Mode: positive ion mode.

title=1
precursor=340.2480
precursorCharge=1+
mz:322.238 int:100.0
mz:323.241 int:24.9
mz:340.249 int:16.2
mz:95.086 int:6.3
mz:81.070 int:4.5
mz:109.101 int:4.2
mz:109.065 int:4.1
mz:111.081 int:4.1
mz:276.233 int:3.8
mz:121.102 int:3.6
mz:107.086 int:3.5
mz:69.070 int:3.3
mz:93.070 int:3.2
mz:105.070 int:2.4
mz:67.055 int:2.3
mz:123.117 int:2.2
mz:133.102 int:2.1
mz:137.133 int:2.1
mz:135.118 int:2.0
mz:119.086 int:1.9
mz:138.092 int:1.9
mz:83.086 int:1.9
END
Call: C19H34NO4+; most likely C19H33NO4 as [M+H]+. No structure assigned. Estimated probability 0.90. It comes off at 4.1 min.
Annotated peaks: 340.249 = C19H34NO4+ (precursor) | 322.238 = C19H32NO3+ (H2O lost) | 111.081 = C7H11O+ | 109.101 = C8H13+ | 109.065 = C7H9O+ | 95.086 = C7H11+ | 81.070 = C6H9+

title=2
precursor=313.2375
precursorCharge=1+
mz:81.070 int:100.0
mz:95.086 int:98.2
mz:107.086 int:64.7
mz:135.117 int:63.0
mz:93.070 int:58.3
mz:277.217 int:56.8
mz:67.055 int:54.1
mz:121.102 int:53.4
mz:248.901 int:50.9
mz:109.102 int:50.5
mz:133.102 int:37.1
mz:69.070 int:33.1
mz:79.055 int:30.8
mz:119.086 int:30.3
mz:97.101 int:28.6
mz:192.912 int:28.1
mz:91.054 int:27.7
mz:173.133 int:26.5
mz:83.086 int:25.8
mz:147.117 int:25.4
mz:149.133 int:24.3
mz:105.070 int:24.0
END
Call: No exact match. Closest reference: FA 18:2;O ([M+H]+ 297.2424), shifted by +15.9949 (+O). Formula C18H32O4, [M+H]+. Most simply an extra oxygen (hydroxylated or oxidized form), position undetermined. The scaffold is a hypothesis. It comes off at 4.5 min.
Annotated peaks: 277.217 = C18H29O2+ (2 H2O lost) | 149.133 = C11H17+ | 147.117 = C11H15+ | 135.117 = C10H15+ | 133.102 = C10H13+ | 121.102 = C9H13+ | 119.086 = C9H11+ | 109.102 = C8H13+ | 107.086 = C8H11+ | 105.070 = C8H9+ | 97.101 = C7H13+ | 95.086 = C7H11+ | 93.070 = C7H9+ | 91.054 = C7H7+ | 83.086 = C6H11+ | 81.070 = C6H9+ | 79.055 = C6H7+ | 69.070 = C5H9+ | 67.055 = C5H7+

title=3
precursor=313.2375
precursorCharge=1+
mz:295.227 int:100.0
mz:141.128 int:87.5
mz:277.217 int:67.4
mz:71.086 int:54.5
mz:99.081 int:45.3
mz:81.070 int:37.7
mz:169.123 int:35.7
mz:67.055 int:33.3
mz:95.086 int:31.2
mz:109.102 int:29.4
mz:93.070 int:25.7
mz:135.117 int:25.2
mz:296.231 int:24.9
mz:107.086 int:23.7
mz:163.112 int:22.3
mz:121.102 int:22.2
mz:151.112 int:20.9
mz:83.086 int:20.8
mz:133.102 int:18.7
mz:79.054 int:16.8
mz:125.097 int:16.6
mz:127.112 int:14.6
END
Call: Level 3: related to FA 18:2;O, with +O (+15.9949 Da). So [M+H]+ of C18H32O4. Treat the relationship as a lead only. It comes off at 4.2 min.
Annotated peaks: 295.227 = C18H31O3+ (H2O lost) | 277.217 = C18H29O2+ (2 H2O lost) | 169.123 = C10H17O2+ | 163.112 = C11H15O+ | 151.112 = C10H15O+ | 135.117 = C10H15+ | 133.102 = C10H13+ | 127.112 = C8H15O+ | 125.097 = C8H13O+ | 121.102 = C9H13+ | 109.102 = C8H13+ | 107.086 = C8H11+ | 99.081 = C6H11O+ | 95.086 = C7H11+ | 93.070 = C7H9+ | 83.086 = C6H11+ | 81.070 = C6H9+ | 79.054 = C6H7+ | 71.086 = C5H11+ | 67.055 = C5H7+

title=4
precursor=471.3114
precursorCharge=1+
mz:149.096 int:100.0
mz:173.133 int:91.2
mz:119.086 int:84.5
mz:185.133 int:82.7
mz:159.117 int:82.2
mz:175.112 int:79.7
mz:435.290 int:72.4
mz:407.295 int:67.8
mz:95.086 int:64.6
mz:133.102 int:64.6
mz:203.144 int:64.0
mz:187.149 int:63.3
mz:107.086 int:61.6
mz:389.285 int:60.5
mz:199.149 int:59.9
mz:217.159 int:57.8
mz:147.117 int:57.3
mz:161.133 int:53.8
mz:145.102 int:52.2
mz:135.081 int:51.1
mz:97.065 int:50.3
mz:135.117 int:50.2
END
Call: C29H43O5+; most likely C29H42O5 as [M+H]+. No structure assigned. Estimated probability 0.90. It comes off at 4.2 min.
Annotated peaks: 435.290 = C29H39O3+ (2 H2O lost) | 407.295 = C28H39O2+ (CH2O2 + H2O lost) | 389.285 = C28H37O+ (CH6O4 lost) | 217.159 = C15H21O+ | 203.144 = C14H19O+ | 199.149 = C15H19+ | 187.149 = C14H19+ | 185.133 = C14H17+ | 175.112 = C12H15O+ | 173.133 = C13H17+ | 161.133 = C12H17+ | 159.117 = C12H15+ | 149.096 = C10H13O+ | 147.117 = C11H15+ | 145.102 = C11H13+ | 135.117 = C10H15+ | 135.081 = C9H11O+ | 133.102 = C10H13+ | 119.086 = C9H11+ | 107.086 = C8H11+ | 97.065 = C6H9O+ | 95.086 = C7H11+

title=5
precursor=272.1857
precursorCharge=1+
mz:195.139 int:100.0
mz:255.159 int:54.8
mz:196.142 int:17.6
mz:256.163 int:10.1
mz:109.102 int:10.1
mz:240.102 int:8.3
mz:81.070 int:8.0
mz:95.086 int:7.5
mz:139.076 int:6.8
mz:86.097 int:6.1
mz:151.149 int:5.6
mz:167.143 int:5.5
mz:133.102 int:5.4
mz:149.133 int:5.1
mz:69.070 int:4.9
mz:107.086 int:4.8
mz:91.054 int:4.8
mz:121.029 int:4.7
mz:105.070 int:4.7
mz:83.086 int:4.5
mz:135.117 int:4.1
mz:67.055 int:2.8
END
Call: Composition C14H26NO4+; not identified further. Estimated probability 1.00. It comes off at 4.2 min.
Annotated peaks: 255.159 = C14H23O4+ (NH3 lost) | 195.139 = C12H19O2+ (C2H7NO2 lost) | 167.143 = C11H19O+ | 151.149 = C11H19+ | 149.133 = C11H17+ | 139.076 = C8H11O2+ | 135.117 = C10H15+ | 133.102 = C10H13+ | 121.029 = C7H5O2+ | 109.102 = C8H13+ | 107.086 = C8H11+ | 105.070 = C8H9+ | 95.086 = C7H11+ | 91.054 = C7H7+ | 83.086 = C6H11+ | 81.070 = C6H9+ | 69.070 = C5H9+

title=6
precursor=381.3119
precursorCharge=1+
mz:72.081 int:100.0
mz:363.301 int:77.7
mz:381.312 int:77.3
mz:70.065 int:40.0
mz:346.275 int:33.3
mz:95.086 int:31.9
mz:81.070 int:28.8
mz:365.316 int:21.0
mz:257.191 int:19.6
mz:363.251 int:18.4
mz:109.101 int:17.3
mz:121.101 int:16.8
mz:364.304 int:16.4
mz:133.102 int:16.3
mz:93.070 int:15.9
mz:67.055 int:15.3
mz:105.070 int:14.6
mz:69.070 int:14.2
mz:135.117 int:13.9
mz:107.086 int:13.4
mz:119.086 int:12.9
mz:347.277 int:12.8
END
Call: Composition C22H41N2O3+; not identified further. Estimated probability 0.92. It comes off at 4.1 min.
Annotated peaks: 381.312 = C22H41N2O3+ (precursor) | 363.301 = C22H39N2O2+ (H2O lost) | 346.275 = C22H36NO2+ (H2O + NH3 lost) | 135.117 = C10H15+ | 133.102 = C10H13+ | 121.101 = C9H13+ | 119.086 = C9H11+ | 109.101 = C8H13+ | 107.086 = C8H11+ | 105.070 = C8H9+ | 95.086 = C7H11+ | 93.070 = C7H9+ | 81.070 = C6H9+ | 72.081 = C4H10N+ | 70.065 = C4H8N+ | 69.070 = C5H9+ | 67.055 = C5H7+

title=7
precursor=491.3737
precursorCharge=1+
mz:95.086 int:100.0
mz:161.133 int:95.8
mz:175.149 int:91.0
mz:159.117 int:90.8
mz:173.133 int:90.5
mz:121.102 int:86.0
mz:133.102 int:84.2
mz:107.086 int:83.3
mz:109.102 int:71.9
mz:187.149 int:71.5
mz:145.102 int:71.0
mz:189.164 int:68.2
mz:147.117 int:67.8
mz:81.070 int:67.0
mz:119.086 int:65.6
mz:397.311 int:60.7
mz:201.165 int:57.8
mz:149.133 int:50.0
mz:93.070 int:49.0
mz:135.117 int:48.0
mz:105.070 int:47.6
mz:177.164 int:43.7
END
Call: Composition C30H51O5+; not identified further. Estimated probability 1.00. It comes off at 4.3 min.
Annotated peaks: 397.311 = C27H41O2+ (C3H10O3 lost) | 201.165 = C15H21+ | 189.164 = C14H21+ | 187.149 = C14H19+ | 177.164 = C13H21+ | 175.149 = C13H19+ | 173.133 = C13H17+ | 161.133 = C12H17+ | 159.117 = C12H15+ | 149.133 = C11H17+ | 147.117 = C11H15+ | 145.102 = C11H13+ | 135.117 = C10H15+ | 133.102 = C10H13+ | 121.102 = C9H13+ | 119.086 = C9H11+ | 109.102 = C8H13+ | 107.086 = C8H11+ | 105.070 = C8H9+ | 95.086 = C7H11+ | 93.070 = C7H9+ | 81.070 = C6H9+

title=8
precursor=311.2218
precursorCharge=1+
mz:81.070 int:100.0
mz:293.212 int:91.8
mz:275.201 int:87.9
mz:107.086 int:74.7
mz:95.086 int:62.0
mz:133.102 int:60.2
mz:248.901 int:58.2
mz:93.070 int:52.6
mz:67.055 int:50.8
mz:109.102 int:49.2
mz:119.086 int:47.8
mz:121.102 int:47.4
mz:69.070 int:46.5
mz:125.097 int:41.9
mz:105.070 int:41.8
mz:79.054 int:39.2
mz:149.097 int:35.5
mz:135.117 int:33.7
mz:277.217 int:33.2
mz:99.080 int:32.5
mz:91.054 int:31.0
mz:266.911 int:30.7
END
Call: Composition C18H31O4+; not identified further. Likely class: Fatty Acyls. Estimated probability 1.00. It comes off at 4.3 min.
Annotated peaks: 293.212 = C18H29O3+ (H2O lost) | 275.201 = C18H27O2+ (2 H2O lost) | 149.097 = C10H13O+ | 135.117 = C10H15+ | 133.102 = C10H13+ | 125.097 = C8H13O+ | 121.102 = C9H13+ | 119.086 = C9H11+ | 109.102 = C8H13+ | 107.086 = C8H11+ | 105.070 = C8H9+ | 99.080 = C6H11O+ | 95.086 = C7H11+ | 93.070 = C7H9+ | 91.054 = C7H7+ | 81.070 = C6H9+ | 79.054 = C6H7+ | 69.070 = C5H9+ | 67.055 = C5H7+

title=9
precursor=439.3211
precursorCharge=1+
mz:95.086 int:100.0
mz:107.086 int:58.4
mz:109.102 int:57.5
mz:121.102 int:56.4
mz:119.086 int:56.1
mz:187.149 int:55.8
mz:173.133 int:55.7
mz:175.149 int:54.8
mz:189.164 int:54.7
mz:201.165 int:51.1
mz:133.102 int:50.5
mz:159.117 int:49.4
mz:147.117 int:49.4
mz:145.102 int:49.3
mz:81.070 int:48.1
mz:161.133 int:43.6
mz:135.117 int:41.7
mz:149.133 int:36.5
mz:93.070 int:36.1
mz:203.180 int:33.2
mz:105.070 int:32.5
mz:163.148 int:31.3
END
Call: Composition C29H43O3+; not identified further. Estimated probability 0.99. It comes off at 4.3 min.
Annotated peaks: 203.180 = C15H23+ | 201.165 = C15H21+ | 189.164 = C14H21+ | 187.149 = C14H19+ | 175.149 = C13H19+ | 173.133 = C13H17+ | 163.148 = C12H19+ | 161.133 = C12H17+ | 159.117 = C12H15+ | 149.133 = C11H17+ | 147.117 = C11H15+ | 145.102 = C11H13+ | 135.117 = C10H15+ | 133.102 = C10H13+ | 121.102 = C9H13+ | 119.086 = C9H11+ | 109.102 = C8H13+ | 107.086 = C8H11+ | 105.070 = C8H9+ | 95.086 = C7H11+ | 93.070 = C7H9+ | 81.070 = C6H9+

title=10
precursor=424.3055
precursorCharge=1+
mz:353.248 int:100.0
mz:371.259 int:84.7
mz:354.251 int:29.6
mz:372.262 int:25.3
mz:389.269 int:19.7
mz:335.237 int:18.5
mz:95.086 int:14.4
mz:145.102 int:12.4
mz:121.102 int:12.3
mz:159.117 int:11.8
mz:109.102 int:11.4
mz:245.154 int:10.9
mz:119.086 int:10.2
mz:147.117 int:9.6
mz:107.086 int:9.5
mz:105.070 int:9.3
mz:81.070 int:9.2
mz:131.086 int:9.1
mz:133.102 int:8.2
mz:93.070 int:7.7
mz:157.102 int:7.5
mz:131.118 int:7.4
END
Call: Composition C24H42NO5+; not identified further. Likely class: Steroids and steroid derivatives. Estimated probability 1.00. It comes off at 4.1 min.
Annotated peaks: 389.269 = C24H37O4+ (H2O + NH3 lost) | 371.259 = C24H35O3+ (2 H2O + NH3 lost) | 353.248 = C24H33O2+ (H9NO3 lost) | 335.237 = C24H31O+ (H11NO4 lost) | 159.117 = C12H15+ | 157.102 = C12H13+ | 147.117 = C11H15+ | 145.102 = C11H13+ | 133.102 = C10H13+ | 131.086 = C10H11+ | 121.102 = C9H13+ | 119.086 = C9H11+ | 109.102 = C8H13+ | 107.086 = C8H11+ | 105.070 = C8H9+ | 95.086 = C7H11+ | 93.070 = C7H9+ | 81.070 = C6H9+

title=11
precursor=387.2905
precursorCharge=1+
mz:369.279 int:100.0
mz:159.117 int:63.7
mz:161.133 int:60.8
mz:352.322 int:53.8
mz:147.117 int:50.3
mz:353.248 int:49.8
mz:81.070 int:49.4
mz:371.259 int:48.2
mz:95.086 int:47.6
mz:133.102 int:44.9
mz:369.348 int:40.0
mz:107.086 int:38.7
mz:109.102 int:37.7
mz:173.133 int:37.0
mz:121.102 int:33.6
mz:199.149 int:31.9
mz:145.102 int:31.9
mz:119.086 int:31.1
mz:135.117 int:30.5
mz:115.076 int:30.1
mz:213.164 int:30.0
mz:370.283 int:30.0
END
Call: Composition C25H39O3+; not identified further. Estimated probability 1.00. It comes off at 4.5 min.
Annotated peaks: 371.259 = C24H35O3+ (CH4 lost) | 369.279 = C25H37O2+ (H2O lost) | 353.248 = C24H33O2+ (CH6O lost) | 213.164 = C16H21+ | 199.149 = C15H19+ | 173.133 = C13H17+ | 161.133 = C12H17+ | 159.117 = C12H15+ | 147.117 = C11H15+ | 145.102 = C11H13+ | 135.117 = C10H15+ | 133.102 = C10H13+ | 121.102 = C9H13+ | 119.086 = C9H11+ | 115.076 = C6H11O2+ | 109.102 = C8H13+ | 107.086 = C8H11+ | 95.086 = C7H11+ | 81.070 = C6H9+

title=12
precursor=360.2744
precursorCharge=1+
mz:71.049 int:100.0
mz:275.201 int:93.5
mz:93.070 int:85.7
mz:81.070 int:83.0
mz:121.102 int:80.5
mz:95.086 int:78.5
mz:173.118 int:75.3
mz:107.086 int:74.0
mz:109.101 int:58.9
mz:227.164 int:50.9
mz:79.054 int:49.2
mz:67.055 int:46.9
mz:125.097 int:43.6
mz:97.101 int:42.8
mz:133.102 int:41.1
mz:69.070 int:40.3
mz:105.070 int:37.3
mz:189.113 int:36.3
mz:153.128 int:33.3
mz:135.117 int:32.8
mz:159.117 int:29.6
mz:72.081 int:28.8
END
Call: Composition C19H38NO5+; not identified further. Likely class: Fatty Acyls. Estimated probability 1.00. It comes off at 4.1 min.
Annotated peaks: 275.201 = C18H27O2+ (CH11NO3 lost) | 227.164 = C13H23O3+ | 189.113 = C9H17O4+ | 173.118 = C9H17O3+ | 159.117 = C12H15+ | 153.128 = C10H17O+ | 135.117 = C10H15+ | 133.102 = C10H13+ | 125.097 = C8H13O+ | 121.102 = C9H13+ | 109.101 = C8H13+ | 107.086 = C8H11+ | 105.070 = C8H9+ | 97.101 = C7H13+ | 95.086 = C7H11+ | 93.070 = C7H9+ | 81.070 = C6H9+ | 79.054 = C6H7+ | 71.049 = C4H7O+ | 69.070 = C5H9+ | 67.055 = C5H7+

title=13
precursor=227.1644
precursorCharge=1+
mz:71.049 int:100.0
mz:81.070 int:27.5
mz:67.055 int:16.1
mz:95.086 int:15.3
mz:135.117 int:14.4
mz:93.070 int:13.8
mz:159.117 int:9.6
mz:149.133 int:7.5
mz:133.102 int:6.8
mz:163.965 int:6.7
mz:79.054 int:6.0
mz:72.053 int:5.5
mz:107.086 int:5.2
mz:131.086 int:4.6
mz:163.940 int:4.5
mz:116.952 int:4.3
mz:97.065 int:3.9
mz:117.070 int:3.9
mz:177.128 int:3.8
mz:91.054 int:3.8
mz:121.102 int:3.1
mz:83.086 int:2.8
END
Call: Composition C13H23O3+; not identified further. Estimated probability 1.00. It comes off at 4.3 min.
Annotated peaks: 159.117 = C12H15+ (CH8O3 lost) | 149.133 = C11H17+ (C2H6O3 lost) | 135.117 = C10H15+ (C3H8O3 lost) | 133.102 = C10H13+ (C3H10O3 lost) | 131.086 = C10H11+ (C3H12O3 lost) | 107.086 = C8H11+ | 95.086 = C7H11+ | 93.070 = C7H9+ | 81.070 = C6H9+ | 79.054 = C6H7+ | 71.049 = C4H7O+ | 67.055 = C5H7+

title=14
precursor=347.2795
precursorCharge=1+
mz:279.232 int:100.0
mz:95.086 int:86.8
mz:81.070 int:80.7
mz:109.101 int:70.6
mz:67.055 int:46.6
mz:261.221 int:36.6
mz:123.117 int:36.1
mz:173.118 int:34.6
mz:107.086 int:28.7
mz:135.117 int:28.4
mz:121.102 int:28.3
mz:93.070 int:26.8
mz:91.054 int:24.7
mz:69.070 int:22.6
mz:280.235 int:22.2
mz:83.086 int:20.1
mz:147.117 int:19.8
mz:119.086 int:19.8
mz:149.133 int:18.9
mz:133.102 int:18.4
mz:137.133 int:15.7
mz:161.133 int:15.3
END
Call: C19H39O5+; most likely C19H38O5 as [M+H]+. No structure assigned. Estimated probability 0.97. It comes off at 4.4 min.
Annotated peaks: 279.232 = C18H31O2+ (CH8O3 lost) | 261.221 = C18H29O+ (CH10O4 lost) | 173.118 = C9H17O3+ | 161.133 = C12H17+ | 149.133 = C11H17+ | 147.117 = C11H15+ | 137.133 = C10H17+ | 135.117 = C10H15+ | 133.102 = C10H13+ | 123.117 = C9H15+ | 121.102 = C9H13+ | 119.086 = C9H11+ | 109.101 = C8H13+ | 107.086 = C8H11+ | 95.086 = C7H11+ | 93.070 = C7H9+ | 91.054 = C7H7+ | 83.086 = C6H11+ | 81.070 = C6H9+ | 69.070 = C5H9+ | 67.055 = C5H7+
Possible structures for C19H38O5 [M+H]+ (probability): 0.04 methyl 9,10,18-trihydroxyoctadecanoate, COC(=O)CCCCCCCC(O)C(O)CCCCCCCCO | 0.04 9,18-dihydroxy-10-methoxyoctadecanoic acid, COC(CCCCCCCCO)C(O)CCCCCCCC(=O)O | 0.04 10,18-dihydroxy-9-methoxyoctadecanoic acid, COC(CCCCCCCC(=O)O)C(O)CCCCCCCCO | 0.88 other

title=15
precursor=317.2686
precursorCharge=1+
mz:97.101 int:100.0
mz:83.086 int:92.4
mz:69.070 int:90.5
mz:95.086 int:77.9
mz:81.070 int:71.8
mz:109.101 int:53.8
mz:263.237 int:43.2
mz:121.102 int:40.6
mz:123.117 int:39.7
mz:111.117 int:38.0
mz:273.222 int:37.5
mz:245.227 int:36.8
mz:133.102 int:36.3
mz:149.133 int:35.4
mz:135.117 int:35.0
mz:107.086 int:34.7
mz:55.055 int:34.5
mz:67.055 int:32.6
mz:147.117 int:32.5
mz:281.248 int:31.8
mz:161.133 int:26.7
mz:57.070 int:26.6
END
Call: C18H37O4+; most likely C18H36O4 as [M+H]+. No structure assigned. Estimated probability 0.96. It comes off at 4.4 min.
Annotated peaks: 281.248 = C18H33O2+ (2 H2O lost) | 263.237 = C18H31O+ (3 H2O lost) | 245.227 = C18H29+ (H8O4 lost) | 161.133 = C12H17+ | 149.133 = C11H17+ | 147.117 = C11H15+ | 135.117 = C10H15+ | 133.102 = C10H13+ | 123.117 = C9H15+ | 121.102 = C9H13+ | 111.117 = C8H15+ | 109.101 = C8H13+ | 107.086 = C8H11+ | 97.101 = C7H13+ | 95.086 = C7H11+ | 83.086 = C6H11+ | 81.070 = C6H9+ | 69.070 = C5H9+ | 67.055 = C5H7+ | 57.070 = C4H9+ | 55.055 = C4H7+

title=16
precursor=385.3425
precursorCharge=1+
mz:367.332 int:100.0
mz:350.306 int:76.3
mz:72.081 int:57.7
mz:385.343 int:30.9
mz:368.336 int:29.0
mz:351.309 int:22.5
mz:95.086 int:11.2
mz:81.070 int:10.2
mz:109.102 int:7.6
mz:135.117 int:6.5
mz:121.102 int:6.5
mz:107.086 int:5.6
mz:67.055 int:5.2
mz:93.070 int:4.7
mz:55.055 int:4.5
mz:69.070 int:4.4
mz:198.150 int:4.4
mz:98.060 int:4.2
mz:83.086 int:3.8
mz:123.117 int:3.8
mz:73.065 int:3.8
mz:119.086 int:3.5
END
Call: C22H45N2O3+; most likely C22H44N2O3 as [M+H]+. No structure assigned. Estimated probability 0.98. It comes off at 4.2 min.
Annotated peaks: 385.343 = C22H45N2O3+ (precursor) | 367.332 = C22H43N2O2+ (H2O lost) | 350.306 = C22H40NO2+ (H2O + NH3 lost) | 198.150 = C11H20NO2+ | 135.117 = C10H15+ | 121.102 = C9H13+ | 109.102 = C8H13+ | 107.086 = C8H11+ | 98.060 = C5H8NO+ | 95.086 = C7H11+ | 93.070 = C7H9+ | 81.070 = C6H9+ | 72.081 = C4H10N+ | 69.070 = C5H9+ | 67.055 = C5H7+ | 55.055 = C4H7+

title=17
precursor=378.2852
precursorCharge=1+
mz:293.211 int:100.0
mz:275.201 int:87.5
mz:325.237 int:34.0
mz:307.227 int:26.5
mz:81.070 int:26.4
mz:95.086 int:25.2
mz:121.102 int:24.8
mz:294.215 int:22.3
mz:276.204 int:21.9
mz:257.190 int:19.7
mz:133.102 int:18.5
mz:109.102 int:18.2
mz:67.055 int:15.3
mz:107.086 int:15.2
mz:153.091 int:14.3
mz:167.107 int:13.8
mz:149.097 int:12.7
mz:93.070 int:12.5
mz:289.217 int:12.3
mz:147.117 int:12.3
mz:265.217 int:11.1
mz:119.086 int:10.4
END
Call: C19H40NO6+; most likely C19H36O6 as [M+NH4]+. No structure assigned. Estimated probability 0.99. It comes off at 4.3 min.
Annotated peaks: 325.237 = C19H33O4+ (2 H2O + NH3 lost) | 307.227 = C19H31O3+ (H9NO3 lost) | 293.211 = C18H29O3+ (CH11NO3 lost) | 289.217 = C19H29O2+ (H11NO4 lost) | 275.201 = C18H27O2+ | 265.217 = C17H29O2+ | 167.107 = C10H15O2+ | 153.091 = C9H13O2+ | 149.097 = C10H13O+ | 147.117 = C11H15+ | 133.102 = C10H13+ | 121.102 = C9H13+ | 119.086 = C9H11+ | 109.102 = C8H13+ | 107.086 = C8H11+ | 95.086 = C7H11+ | 93.070 = C7H9+ | 81.070 = C6H9+ | 67.055 = C5H7+

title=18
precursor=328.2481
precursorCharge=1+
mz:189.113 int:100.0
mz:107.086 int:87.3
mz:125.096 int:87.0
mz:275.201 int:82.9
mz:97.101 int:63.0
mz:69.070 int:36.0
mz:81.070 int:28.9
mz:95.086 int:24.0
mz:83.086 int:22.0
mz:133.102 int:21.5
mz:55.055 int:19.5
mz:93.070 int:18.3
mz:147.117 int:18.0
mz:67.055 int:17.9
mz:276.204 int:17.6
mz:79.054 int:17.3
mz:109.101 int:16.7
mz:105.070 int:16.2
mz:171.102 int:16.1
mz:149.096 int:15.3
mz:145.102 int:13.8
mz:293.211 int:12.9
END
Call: C18H34NO4+; most likely C18H30O4 as [M+NH4]+. No structure assigned. Estimated probability 0.96. It comes off at 4.4 min.
Annotated peaks: 293.211 = C18H29O3+ (H2O + NH3 lost) | 275.201 = C18H27O2+ (2 H2O + NH3 lost) | 189.113 = C9H17O4+ | 171.102 = C9H15O3+ | 149.096 = C10H13O+ | 147.117 = C11H15+ | 145.102 = C11H13+ | 133.102 = C10H13+ | 125.096 = C8H13O+ | 109.101 = C8H13+ | 107.086 = C8H11+ | 105.070 = C8H9+ | 97.101 = C7H13+ | 95.086 = C7H11+ | 93.070 = C7H9+ | 83.086 = C6H11+ | 81.070 = C6H9+ | 79.054 = C6H7+ | 69.070 = C5H9+ | 67.055 = C5H7+ | 55.055 = C4H7+

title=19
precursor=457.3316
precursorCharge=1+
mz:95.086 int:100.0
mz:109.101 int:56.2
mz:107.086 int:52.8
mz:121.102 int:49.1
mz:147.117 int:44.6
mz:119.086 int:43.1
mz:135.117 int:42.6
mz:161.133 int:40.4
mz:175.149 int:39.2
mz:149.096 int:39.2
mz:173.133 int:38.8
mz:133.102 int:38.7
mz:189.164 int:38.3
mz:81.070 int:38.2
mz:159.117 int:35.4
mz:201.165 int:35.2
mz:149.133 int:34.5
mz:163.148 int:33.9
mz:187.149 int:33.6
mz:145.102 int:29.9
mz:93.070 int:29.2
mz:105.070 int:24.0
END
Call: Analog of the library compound (CC(=CCCC(C)C1CCC2(C)C3=CCC4C(C)(C)C(=O)CCC4(C)C3CCC12C)C(=O)O); mass difference +1.9793, +O -CH2. Likely C29H44O4, observed as [M+H]+. The scaffold is a hypothesis. It comes off at 4.4 min.
Annotated peaks: 201.165 = C15H21+ | 189.164 = C14H21+ | 187.149 = C14H19+ | 175.149 = C13H19+ | 173.133 = C13H17+ | 163.148 = C12H19+ | 161.133 = C12H17+ | 159.117 = C12H15+ | 149.133 = C11H17+ | 149.096 = C10H13O+ | 147.117 = C11H15+ | 145.102 = C11H13+ | 135.117 = C10H15+ | 133.102 = C10H13+ | 121.102 = C9H13+ | 119.086 = C9H11+ | 109.101 = C8H13+ | 107.086 = C8H11+ | 105.070 = C8H9+ | 95.086 = C7H11+ | 93.070 = C7H9+ | 81.070 = C6H9+

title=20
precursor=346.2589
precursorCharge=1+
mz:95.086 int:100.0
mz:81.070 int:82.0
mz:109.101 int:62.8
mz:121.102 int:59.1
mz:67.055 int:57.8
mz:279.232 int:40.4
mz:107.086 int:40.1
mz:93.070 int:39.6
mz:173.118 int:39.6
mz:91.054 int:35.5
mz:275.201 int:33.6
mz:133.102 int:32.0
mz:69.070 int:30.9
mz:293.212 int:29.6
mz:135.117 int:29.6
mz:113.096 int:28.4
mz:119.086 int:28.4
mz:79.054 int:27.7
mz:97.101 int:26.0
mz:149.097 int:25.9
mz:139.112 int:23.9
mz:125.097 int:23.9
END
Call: Composition C18H36NO5+; not identified further. Estimated probability 1.00. It comes off at 4.5 min.
Annotated peaks: 293.212 = C18H29O3+ (2 H2O + NH3 lost) | 275.201 = C18H27O2+ (H9NO3 lost) | 173.118 = C9H17O3+ | 149.097 = C10H13O+ | 139.112 = C9H15O+ | 135.117 = C10H15+ | 133.102 = C10H13+ | 125.097 = C8H13O+ | 121.102 = C9H13+ | 119.086 = C9H11+ | 113.096 = C7H13O+ | 109.101 = C8H13+ | 107.086 = C8H11+ | 97.101 = C7H13+ | 95.086 = C7H11+ | 93.070 = C7H9+ | 91.054 = C7H7+ | 81.070 = C6H9+ | 79.054 = C6H7+ | 69.070 = C5H9+ | 67.055 = C5H7+

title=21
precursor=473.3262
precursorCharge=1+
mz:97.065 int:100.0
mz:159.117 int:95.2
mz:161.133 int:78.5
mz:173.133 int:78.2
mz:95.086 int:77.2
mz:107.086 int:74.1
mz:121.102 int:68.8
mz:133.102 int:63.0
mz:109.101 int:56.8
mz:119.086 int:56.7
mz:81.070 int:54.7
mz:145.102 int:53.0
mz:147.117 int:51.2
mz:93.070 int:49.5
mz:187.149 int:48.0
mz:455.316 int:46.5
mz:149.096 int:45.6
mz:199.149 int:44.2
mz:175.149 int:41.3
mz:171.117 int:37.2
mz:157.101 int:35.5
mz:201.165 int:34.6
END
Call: Composition C29H45O5+; not identified further. Estimated probability 1.00. It comes off at 4.1 min.
Annotated peaks: 455.316 = C29H43O4+ (H2O lost) | 201.165 = C15H21+ | 199.149 = C15H19+ | 187.149 = C14H19+ | 175.149 = C13H19+ | 173.133 = C13H17+ | 171.117 = C13H15+ | 161.133 = C12H17+ | 159.117 = C12H15+ | 157.101 = C12H13+ | 149.096 = C10H13O+ | 147.117 = C11H15+ | 145.102 = C11H13+ | 133.102 = C10H13+ | 121.102 = C9H13+ | 119.086 = C9H11+ | 109.101 = C8H13+ | 107.086 = C8H11+ | 97.065 = C6H9O+ | 95.086 = C7H11+ | 93.070 = C7H9+ | 81.070 = C6H9+

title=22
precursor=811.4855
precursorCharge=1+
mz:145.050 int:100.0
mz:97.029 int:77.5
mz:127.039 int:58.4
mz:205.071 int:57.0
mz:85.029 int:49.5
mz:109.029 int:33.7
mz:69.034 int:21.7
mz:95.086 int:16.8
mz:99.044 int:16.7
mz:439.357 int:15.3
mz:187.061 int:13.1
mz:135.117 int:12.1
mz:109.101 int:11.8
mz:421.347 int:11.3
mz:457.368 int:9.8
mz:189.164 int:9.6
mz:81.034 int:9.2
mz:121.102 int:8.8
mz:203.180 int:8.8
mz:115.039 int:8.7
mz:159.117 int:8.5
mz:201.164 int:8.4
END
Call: C43H71O14+; most likely C43H70O14 as [M+H]+. No structure assigned. Estimated probability 0.99. It comes off at 4.3 min.
Annotated peaks: 457.368 = C30H49O3+ | 439.357 = C30H47O2+ | 421.347 = C30H45O+ | 205.071 = C8H13O6+ | 203.180 = C15H23+ | 201.164 = C15H21+ | 189.164 = C14H21+ | 187.061 = C8H11O5+ | 159.117 = C12H15+ | 145.050 = C6H9O4+ | 135.117 = C10H15+ | 127.039 = C6H7O3+ | 121.102 = C9H13+ | 115.039 = C5H7O3+ | 109.101 = C8H13+ | 109.029 = C6H5O2+ | 99.044 = C5H7O2+ | 97.029 = C5H5O2+ | 95.086 = C7H11+ | 85.029 = C4H5O2+ | 81.034 = C5H5O+ | 69.034 = C4H5O+

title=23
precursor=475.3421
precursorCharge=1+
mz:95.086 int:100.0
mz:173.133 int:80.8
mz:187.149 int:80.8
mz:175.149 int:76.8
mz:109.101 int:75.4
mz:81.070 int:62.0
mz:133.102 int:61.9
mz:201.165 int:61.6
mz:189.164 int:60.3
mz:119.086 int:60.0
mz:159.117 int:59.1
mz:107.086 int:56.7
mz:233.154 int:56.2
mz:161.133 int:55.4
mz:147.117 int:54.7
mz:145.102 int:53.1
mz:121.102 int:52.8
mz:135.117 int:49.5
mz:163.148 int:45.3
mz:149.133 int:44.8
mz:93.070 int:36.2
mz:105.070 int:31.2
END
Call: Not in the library, but it fragments like a known compound (CC(C(O)C=CC(C)(C)O)C1CCC2(C)C3C(=O)C=C4C(CCC(O)C4(C)C)C3(C)CCC12C) offset by +1.9793 = +O -CH2. That gives C29H46O5 ([M+H]+). The scaffold is a hypothesis. It comes off at 4.3 min.
Annotated peaks: 201.165 = C15H21+ | 189.164 = C14H21+ | 187.149 = C14H19+ | 175.149 = C13H19+ | 173.133 = C13H17+ | 163.148 = C12H19+ | 161.133 = C12H17+ | 159.117 = C12H15+ | 149.133 = C11H17+ | 147.117 = C11H15+ | 145.102 = C11H13+ | 135.117 = C10H15+ | 133.102 = C10H13+ | 121.102 = C9H13+ | 119.086 = C9H11+ | 109.101 = C8H13+ | 107.086 = C8H11+ | 105.070 = C8H9+ | 95.086 = C7H11+ | 93.070 = C7H9+ | 81.070 = C6H9+

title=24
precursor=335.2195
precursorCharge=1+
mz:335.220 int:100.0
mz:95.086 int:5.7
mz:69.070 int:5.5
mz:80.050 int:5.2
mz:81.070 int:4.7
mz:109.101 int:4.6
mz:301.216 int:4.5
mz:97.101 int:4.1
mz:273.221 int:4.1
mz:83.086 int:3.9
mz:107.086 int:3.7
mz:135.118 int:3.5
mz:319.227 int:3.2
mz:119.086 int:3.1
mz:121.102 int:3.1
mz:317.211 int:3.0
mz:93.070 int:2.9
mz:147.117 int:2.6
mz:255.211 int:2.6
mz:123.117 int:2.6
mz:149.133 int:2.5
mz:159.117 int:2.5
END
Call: Composition C18H32NaO4+; not identified further. This ion alone may not settle the call. Estimated probability 0.98. It comes off at 4.4 min.
Annotated peaks: 335.220 = C18H32NaO4+ (precursor) | 317.211 = C18H30NaO3+ (H2O lost) | 159.117 = C12H15+ | 149.133 = C11H17+ | 147.117 = C11H15+ | 135.118 = C10H15+ | 123.117 = C9H15+ | 121.102 = C9H13+ | 119.086 = C9H11+ | 109.101 = C8H13+ | 107.086 = C8H11+ | 97.101 = C7H13+ | 95.086 = C7H11+ | 93.070 = C7H9+ | 83.086 = C6H11+ | 81.070 = C6H9+ | 69.070 = C5H9+

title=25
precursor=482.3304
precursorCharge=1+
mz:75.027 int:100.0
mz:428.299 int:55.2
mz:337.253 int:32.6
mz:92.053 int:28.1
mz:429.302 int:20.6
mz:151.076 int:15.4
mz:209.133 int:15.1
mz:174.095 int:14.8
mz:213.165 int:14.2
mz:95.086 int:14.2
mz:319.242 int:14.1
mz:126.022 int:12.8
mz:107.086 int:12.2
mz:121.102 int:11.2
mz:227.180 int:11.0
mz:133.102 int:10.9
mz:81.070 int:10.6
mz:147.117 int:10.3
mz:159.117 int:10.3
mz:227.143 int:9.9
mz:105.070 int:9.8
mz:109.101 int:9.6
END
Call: C27H48NO4S+; most likely C27H47NO4S as [M+H]+. No structure assigned. Estimated probability 0.95. It comes off at 4.4 min.
Annotated peaks: 428.299 = C27H42NOS+ (3 H2O lost) | 337.253 = C24H33O+ | 319.242 = C24H31+ | 227.180 = C17H23+ | 227.143 = C16H19O+ | 213.165 = C16H21+ | 209.133 = C16H17+ | 174.095 = C8H16NOS+ | 159.117 = C12H15+ | 151.076 = C9H11O2+ | 147.117 = C11H15+ | 133.102 = C10H13+ | 126.022 = C2H8NO3S+ | 121.102 = C9H13+ | 109.101 = C8H13+ | 107.086 = C8H11+ | 105.070 = C8H9+ | 95.086 = C7H11+ | 92.053 = C3H10NS+ | 81.070 = C6H9+ | 75.027 = C3H7S+
Possible structures for C27H47NO4S [M+H]+ (probability): 0.45 CSCCNC(=O)CCC(C)C1CCC2C3C(O)CC4CC(O)CCC4(C)C3CC(O)C12C | 0.14 CSCCNC(=O)CCC(C)C1CCC2C3C(O)C(O)C4CC(O)CCC4(C)C3CCC12C | 0.03 CSCCNC(=O)CCC(C)C1C(O)CC2C3C(O)CC4CC(O)CCC4(C)C3CCC21C (in silico) | 0.38 other

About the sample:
Organism or sample type: Mus musculus
Instrument: Q-Exactive
Preparation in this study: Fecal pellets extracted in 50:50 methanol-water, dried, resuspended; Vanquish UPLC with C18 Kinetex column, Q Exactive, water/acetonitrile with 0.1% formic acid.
Material: feces
Project: assorted dataset
